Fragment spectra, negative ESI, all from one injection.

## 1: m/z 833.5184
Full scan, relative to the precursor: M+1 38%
152.9951 ... 17.79 <C3H6O5P->
241.0118 ... 33.52 <C6H10O8P->
253.2168 ... 20.19 <C16H29O2->
255.2333 ... 8.70 <C16H31O2->
279.2321 ... 13.62 <C18H31O2->
281.2485 ... 25.56 <C18H33O2->
295.2639 ... 7.26 <C19H35O2->
417.2385 ... 7.60
579.2967 ... 7.83
833.5194 ... 100.00 <precursor>
Interpretation: [M-H]- of PI 34:2, C43H79O13P (rule-based lipid annotation). tR 7.2 min. CE 25.

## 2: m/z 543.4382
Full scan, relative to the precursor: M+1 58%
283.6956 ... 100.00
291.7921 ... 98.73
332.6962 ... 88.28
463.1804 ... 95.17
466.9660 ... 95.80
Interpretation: No annotation. tR 7.1 min. CE 25.

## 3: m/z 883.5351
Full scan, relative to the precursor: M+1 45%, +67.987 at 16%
152.9951 ... 10.09 <C3H6O5P->
241.0127 ... 33.37 <C6H10O8P->
269.2417 ... 9.91
281.2498 ... 48.12
297.0372 ... 11.43 <C9H14O9P->
303.2317 ... 41.48
417.2410 ... 17.47 <C21H38O6P->
579.2973 ... 13.05
603.3198 ... 10.11
883.5283 ... 100.00 <precursor>
Interpretation: Fragments are those of a phosphatidylinositol. Mass fits PI 18:1_20:4, C47H81O13P, as [M-H]-. Double-bond positions are not determined. tR 7.4 min. CE 25.

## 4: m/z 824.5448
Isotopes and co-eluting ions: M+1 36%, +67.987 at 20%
227.2017 ... 100.00 <C14H27O2->
253.2169 ... 56.01 <C16H29O2->
329.2480 ... 86.57 <C22H33O2->
482.9766 ... 27.61
764.5252 ... 64.06 <C43H75NO8P- (C2H4O2 lost)>
Interpretation: phosphatidylcholine; PC 14:0_22:5; C44H78NO8P; [M+HCOO]-. Chain lengths come from the fragments; sn-positions and double-bond positions are open. tR 7.3 min. CE 25.

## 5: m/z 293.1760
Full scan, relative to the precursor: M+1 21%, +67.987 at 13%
89.0494 ... 6.21
111.0285 ... 6.26
193.1591 ... 16.52 <C13H21O->
220.1465 ... 23.69 <C14H20O2-•>
221.1547 ... 73.68 <C14H21O2- (C3H4O2 lost)>
236.1053 ... 100.00 <C13H16O4-•>
293.1771 ... 34.16 <precursor>
Interpretation: Likely formula C17H26O4 ([M-H]-, ion C17H25O4-). tR 7.2 min. CE 25.
Possible structures for C17H26O4 [M-H]- (probability): CC(C)(C)C1=CC(O)(CCC(=O)O)C=C(C(C)(C)C)C1=O 36%; CCOC(=O)C1=CC(O)(C(C)(C)C)C(=O)C(C(C)(C)C)=C1 4%; (3,5-ditert-butyl-4-hydroxyphenyl) 3-hydroxypropanoate, CC(C)(C)c1cc(OC(=O)CCO)cc(C(C)(C)C)c1O 4%; not listed 56%

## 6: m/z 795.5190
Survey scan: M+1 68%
255.2334 ... 80.22 <C16H31O2->
281.2490 ... 91.16 <C18H33O2->
303.2336 ... 100.00 <C20H31O2->
329.2492 ... 82.91 <C22H33O2->
358.0807 ... 44.12
500.3330 ... 43.14
552.9634 ... 51.51
795.5207 ... 47.56 <precursor>
Interpretation: Ion formula probably C44H76O10P-. tR 7.0 min. CE 25.

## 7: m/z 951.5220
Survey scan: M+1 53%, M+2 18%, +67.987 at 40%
103.0452 ... 8.51
241.0115 ... 17.26
281.2465 ... 15.88 <C16H34NaO2->
303.2342 ... 28.37
407.1901 ... 7.70
417.2422 ... 15.38
549.9363 ... 7.55
597.2003 ... 7.65
700.4321 ... 8.13
883.5344 ... 100.00 <C47H80O13P- (CHNaO2 lost)>
Interpretation: [M-H+HCOONa]- of PI 38:5, C47H81O13P. Another ion of the same compound would help confirm this. tR 7.3 min. CE 25.

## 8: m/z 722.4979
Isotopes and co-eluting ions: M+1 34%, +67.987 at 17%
78.9779 ... 5.07
117.0099 ... 5.28
124.1560 ... 4.77
194.9698 ... 5.04 <C4H4O7P->
199.1701 ... 7.65 <C12H23O2->
227.2014 ... 100.00 <C14H27O2->
391.8164 ... 5.28
607.8749 ... 5.70
662.4746 ... 22.41 <C35H69NO8P- (C2H4O2 lost)>
672.5400 ... 5.96
Interpretation: Fragments are those of a phosphatidylcholine. Mass fits PC 14:0_14:0, C36H72NO8P, as [M+HCOO]-. tR 7.2 min. CE 25.

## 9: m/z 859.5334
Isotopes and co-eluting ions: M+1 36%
152.9953 ... 12.18 <C3H6O5P->
223.0018 ... 9.74 <C6H8O7P->
241.0115 ... 29.76 <C6H10O8P->
279.2334 ... 36.23 <C18H31O2->
281.2491 ... 44.31 <C18H33O2->
417.2404 ... 12.57 <C21H38O6P->
462.7770 ... 9.30
579.2946 ... 21.22 <C27H48O11P->
585.6734 ... 7.99
859.5342 ... 100.00 <precursor>
Interpretation: Level 3: PI 18:1_18:2 | C45H81O13P | [M-H]-. tR 7.3 min. CE 25.

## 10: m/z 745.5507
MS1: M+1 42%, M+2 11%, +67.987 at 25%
75.9719 ... 4.94
87.9395 ... 4.29
140.8696 ... 4.32
168.0423 ... 13.85 <C4H11NO4P->
230.2406 ... 4.39
439.9673 ... 4.97
459.8268 ... 4.39
685.5300 ... 100.00 <C38H74N2O6P- (C2H4O2 lost)>
Interpretation: sphingomyelin; SM 34:2;O2; C39H77N2O6P; [M+HCOO]-. tR 7.3 min. CE 25.

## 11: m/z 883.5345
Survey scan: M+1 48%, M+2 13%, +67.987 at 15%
78.9571 ... 5.46
152.9950 ... 12.66 <C3H6O5P->
223.0005 ... 10.46 <C6H8O7P->
241.0116 ... 40.77 <C6H10O8P->
281.2486 ... 45.68 <C18H33O2->
297.0387 ... 6.22 <C9H14O9P->
303.2331 ... 44.56 <C20H31O2->
417.2412 ... 20.40 <C21H38O6P->
579.2950 ... 16.50 <C27H48O11P->
883.5343 ... 100.00 <precursor>
Interpretation: Head-group and chain ions give phosphatidylinositol: PI 18:1_20:4, C47H81O13P, [M-H]-. Possibly an in-source product of scan 7. tR 7.3 min. CE 25.

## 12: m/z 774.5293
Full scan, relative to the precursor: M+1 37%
78.0388 ... 4.59
104.0684 ... 3.92
152.9572 ... 4.83
230.0072 ... 5.72 <C4H9NO8P->
230.0752 ... 4.95
251.2027 ... 4.28
253.2175 ... 100.00 <C16H29O2->
253.2409 ... 3.01
347.7455 ... 4.79
714.5145 ... 27.22
Interpretation: [M+HCOO]- of PC 32:2, C40H76NO8P. tR 7.3 min. CE 25.

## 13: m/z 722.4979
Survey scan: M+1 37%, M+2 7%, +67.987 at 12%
199.1702 ... 6.31 <C12H23O2->
224.0695 ... 1.79
227.2013 ... 100.00 <C14H27O2->
227.2346 ... 1.58
255.2326 ... 7.06 <C16H31O2->
452.2772 ... 3.01
639.0877 ... 1.46
662.4760 ... 36.01 <C35H69NO8P- (C2H4O2 lost)>
676.7789 ... 1.73
712.8333 ... 1.68
Interpretation: Level 3: PC 14:0_14:0 | C36H72NO8P | [M+HCOO]-. tR 7.1 min. CE 25.

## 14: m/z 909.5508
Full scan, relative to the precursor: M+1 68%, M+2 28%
95.1258 ... 7.06
103.0180 ... 6.46
152.9956 ... 10.52 <C3H6O5P->
241.0115 ... 27.00 <C6H10O8P->
281.2488 ... 35.35 <C18H33O2->
329.2478 ... 28.00 <C22H33O2->
417.2473 ... 12.27
444.0258 ... 7.60
579.2985 ... 12.07
909.5493 ... 100.00 <precursor>
Interpretation: Level 3: PI 18:1_22:5 | C49H83O13P | [M-H]-. tR 7.2 min. CE 25.

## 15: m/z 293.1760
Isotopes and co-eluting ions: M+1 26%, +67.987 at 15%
89.9751 ... 6.05
117.9380 ... 5.74
154.1367 ... 6.01
193.1587 ... 9.24 <C13H21O->
194.7973 ... 6.57
200.8855 ... 6.31
220.1463 ... 14.43 <C14H20O2-•>
221.1547 ... 61.57 <C14H21O2- (C3H4O2 lost)>
236.1053 ... 100.00 <C13H16O4-•>
293.1769 ... 24.52 <precursor>
Interpretation: Likely formula C17H26O4 ([M-H]-, ion C17H25O4-). tR 7.1 min. CE 25.
Possible structures for C17H26O4 [M-H]- (probability): CC(C)(C)C1=CC(O)(CCC(=O)O)C=C(C(C)(C)C)C1=O 36%; CCOC(=O)C1=CC(O)(C(C)(C)C)C(=O)C(C(C)(C)C)=C1 4%; (3,5-ditert-butyl-4-hydroxyphenyl) 3-hydroxypropanoate, CC(C)(C)c1cc(OC(=O)CCO)cc(C(C)(C)C)c1O 4%; not listed 56%

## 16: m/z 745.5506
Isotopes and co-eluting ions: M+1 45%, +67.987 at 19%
78.9572 ... 3.48
154.9451 ... 1.82
168.0427 ... 14.21 <C4H11NO4P->
253.2169 ... 3.31
255.2319 ... 4.45 <C16H31O2->
279.2331 ... 5.90 <C18H31O2->
281.2489 ... 2.72
360.7720 ... 1.82
409.8442 ... 1.88
685.5288 ... 100.00 <C38H74N2O6P- (C2H4O2 lost)>
Interpretation: Lipid: SM 34:2;O2 (C39H77N2O6P, [M+HCOO]-). Sum composition; the individual chains are not resolved. tR 7.1 min. CE 25.

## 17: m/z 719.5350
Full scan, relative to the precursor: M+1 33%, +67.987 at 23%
78.9571 ... 5.04
109.0999 ... 2.82
168.0421 ... 17.79 <C4H11NO4P->
617.4398 ... 2.86
659.5139 ... 100.00 <C36H72N2O6P- (C2H4O2 lost)>
Interpretation: Fragments are those of a sphingomyelin. Mass fits SM 32:1;O2, C37H75N2O6P, as [M+HCOO]-. tR 7.0 min. CE 25.

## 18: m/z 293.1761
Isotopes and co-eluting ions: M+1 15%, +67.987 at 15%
106.9690 ... 5.98
220.1469 ... 18.19 <C14H20O2-•>
221.1545 ... 69.53 <C14H21O2- (C3H4O2 lost)>
236.1049 ... 100.00 <C13H16O4-•>
293.1758 ... 34.94 <precursor>
Interpretation: Likely formula C17H26O4 ([M-H]-, ion C17H25O4-). tR 7.3 min. CE 25.
Possible structures for C17H26O4 [M-H]- (probability): CC(C)(C)C1=CC(O)(CCC(=O)O)C=C(C(C)(C)C)C1=O 37%; CCOC(=O)C1=CC(O)(C(C)(C)C)C(=O)C(C(C)(C)C)=C1 4%; (3,5-ditert-butyl-4-hydroxyphenyl) 3-hydroxypropanoate, CC(C)(C)c1cc(OC(=O)CCO)cc(C(C)(C)C)c1O 4%; not listed 55%

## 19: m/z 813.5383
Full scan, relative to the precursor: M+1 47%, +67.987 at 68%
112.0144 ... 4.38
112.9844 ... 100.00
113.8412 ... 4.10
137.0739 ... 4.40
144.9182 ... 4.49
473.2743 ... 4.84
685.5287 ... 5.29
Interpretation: Unknown. tR 7.0 min. CE 25.

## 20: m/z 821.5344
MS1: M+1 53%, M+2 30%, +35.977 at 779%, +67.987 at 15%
152.9951 ... 10.16 <C3H6O5P->
281.2493 ... 89.60 <C18H33O2->
297.0853 ... 13.44
329.2491 ... 100.00 <C22H33O2->
761.6994 ... 15.12
821.5349 ... 43.63 <precursor>
Interpretation: Lipid: PG 18:1_22:5 (C46H79O10P, [M-H]-). tR 7.1 min. CE 25.

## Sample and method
Organism or sample type: Homo sapiens
Mass spectrometer: Thermo Q Exactive Orbitrap
Study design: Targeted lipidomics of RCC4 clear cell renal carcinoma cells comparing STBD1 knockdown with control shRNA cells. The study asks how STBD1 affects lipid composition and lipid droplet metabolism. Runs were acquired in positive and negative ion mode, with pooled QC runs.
Extract: methanol-chloroform lipid extraction
Strain: RCC4
Method: negative ion mode
Medium: DMEM with 10% fetal bovine serum
Material: renal cancer cells
Genotype: STBD1 knockdown (shSTBD1)
Project: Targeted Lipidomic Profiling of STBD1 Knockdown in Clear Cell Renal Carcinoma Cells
